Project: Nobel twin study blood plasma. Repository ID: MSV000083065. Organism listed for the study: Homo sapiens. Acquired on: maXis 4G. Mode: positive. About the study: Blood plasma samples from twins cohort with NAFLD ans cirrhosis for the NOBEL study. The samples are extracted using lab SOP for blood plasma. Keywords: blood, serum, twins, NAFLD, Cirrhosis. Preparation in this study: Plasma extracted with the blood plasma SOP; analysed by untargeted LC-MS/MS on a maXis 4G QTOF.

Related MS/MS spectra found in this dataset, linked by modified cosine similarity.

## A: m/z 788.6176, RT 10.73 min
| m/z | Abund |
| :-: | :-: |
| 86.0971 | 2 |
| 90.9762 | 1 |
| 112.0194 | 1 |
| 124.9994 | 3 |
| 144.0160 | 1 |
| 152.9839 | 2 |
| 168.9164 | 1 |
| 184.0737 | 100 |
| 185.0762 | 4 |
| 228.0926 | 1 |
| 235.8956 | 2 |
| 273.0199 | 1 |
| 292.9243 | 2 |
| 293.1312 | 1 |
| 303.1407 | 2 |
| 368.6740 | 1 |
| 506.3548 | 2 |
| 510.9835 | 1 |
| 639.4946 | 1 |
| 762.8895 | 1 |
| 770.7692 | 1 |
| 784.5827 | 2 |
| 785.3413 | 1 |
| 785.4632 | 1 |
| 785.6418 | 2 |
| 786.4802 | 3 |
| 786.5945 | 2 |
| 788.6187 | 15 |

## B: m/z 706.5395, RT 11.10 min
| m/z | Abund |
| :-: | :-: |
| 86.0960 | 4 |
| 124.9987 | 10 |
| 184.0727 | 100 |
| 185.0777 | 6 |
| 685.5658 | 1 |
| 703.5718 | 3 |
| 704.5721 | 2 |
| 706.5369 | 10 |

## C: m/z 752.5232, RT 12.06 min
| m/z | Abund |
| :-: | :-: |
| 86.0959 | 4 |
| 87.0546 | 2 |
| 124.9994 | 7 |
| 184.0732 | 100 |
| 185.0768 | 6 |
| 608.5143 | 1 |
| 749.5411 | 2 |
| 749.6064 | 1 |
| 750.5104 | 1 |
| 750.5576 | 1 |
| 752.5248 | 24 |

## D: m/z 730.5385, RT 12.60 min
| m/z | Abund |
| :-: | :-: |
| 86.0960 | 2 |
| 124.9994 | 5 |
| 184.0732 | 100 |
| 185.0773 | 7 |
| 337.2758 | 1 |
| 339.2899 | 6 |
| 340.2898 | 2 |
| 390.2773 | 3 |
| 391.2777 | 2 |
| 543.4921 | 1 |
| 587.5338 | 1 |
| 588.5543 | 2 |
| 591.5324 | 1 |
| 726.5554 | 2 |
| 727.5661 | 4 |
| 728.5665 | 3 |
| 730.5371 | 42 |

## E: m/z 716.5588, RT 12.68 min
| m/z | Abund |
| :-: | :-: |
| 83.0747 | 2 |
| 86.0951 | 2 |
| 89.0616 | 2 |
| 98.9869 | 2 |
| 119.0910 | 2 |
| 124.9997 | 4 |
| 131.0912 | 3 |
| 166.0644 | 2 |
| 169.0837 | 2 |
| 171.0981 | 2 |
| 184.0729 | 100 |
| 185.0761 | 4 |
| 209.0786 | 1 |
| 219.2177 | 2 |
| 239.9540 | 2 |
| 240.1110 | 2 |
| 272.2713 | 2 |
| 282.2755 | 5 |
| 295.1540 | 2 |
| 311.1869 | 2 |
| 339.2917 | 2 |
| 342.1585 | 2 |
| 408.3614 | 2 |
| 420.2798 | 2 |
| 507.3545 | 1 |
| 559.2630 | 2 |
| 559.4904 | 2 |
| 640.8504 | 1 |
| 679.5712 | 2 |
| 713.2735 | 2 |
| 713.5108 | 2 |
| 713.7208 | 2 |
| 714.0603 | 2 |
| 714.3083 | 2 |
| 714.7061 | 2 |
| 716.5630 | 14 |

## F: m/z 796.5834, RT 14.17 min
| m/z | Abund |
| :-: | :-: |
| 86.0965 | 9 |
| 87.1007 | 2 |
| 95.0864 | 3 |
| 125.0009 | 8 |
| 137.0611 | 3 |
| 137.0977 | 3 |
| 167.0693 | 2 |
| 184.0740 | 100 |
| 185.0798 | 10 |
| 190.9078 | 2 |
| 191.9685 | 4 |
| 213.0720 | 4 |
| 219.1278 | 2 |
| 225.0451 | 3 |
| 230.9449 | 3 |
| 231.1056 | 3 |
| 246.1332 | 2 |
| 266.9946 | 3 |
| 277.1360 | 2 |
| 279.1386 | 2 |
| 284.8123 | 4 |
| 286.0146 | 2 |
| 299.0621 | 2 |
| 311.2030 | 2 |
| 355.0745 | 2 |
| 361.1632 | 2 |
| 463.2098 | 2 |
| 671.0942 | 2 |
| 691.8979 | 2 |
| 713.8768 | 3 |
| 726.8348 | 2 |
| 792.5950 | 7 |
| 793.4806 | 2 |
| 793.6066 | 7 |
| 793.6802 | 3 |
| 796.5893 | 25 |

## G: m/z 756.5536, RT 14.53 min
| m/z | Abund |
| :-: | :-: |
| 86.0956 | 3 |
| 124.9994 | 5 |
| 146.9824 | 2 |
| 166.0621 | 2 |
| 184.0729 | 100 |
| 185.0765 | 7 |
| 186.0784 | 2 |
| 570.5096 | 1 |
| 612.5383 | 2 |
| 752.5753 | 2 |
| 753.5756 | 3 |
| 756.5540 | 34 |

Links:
G - C: 4.0305 (+H4)
A - C: 36.0944 (+C2H12)
G - D: 26.0152 (+C2H2)
F - G: 40.0297 (+C3H4)
D - B: 23.9990 (+C2)
D - E: 13.9797 (+O -H2)

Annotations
C: PC 34:5, C42H74NO8P, [M+H]+; phosphatidylcholine by its class-specific fragments.
G: Level 3: PC 34:3 | C42H78NO8P | [M+H]+.
A: Lipid: PC 36:1 (C44H86NO8P, [M+H]+).
D: Level 3: PC 32:2 | C40H76NO8P | [M+H]+. Sum composition; the individual chains are not resolved.
F: The ion is C45H83NO8P+. Likely class: Glycerophospholipids.
B: Fragments: 124.9987 C2H6O4P+, 86.0960 C5H12N+. Fragments are those of a phosphatidylcholine. Mass fits PC 30:0, C38H76NO8P, as [M+H]+. Sum composition; the individual chains are not resolved.
E: [M+H]+ of PC O-32:2, C40H78NO7P (rule-based lipid annotation).
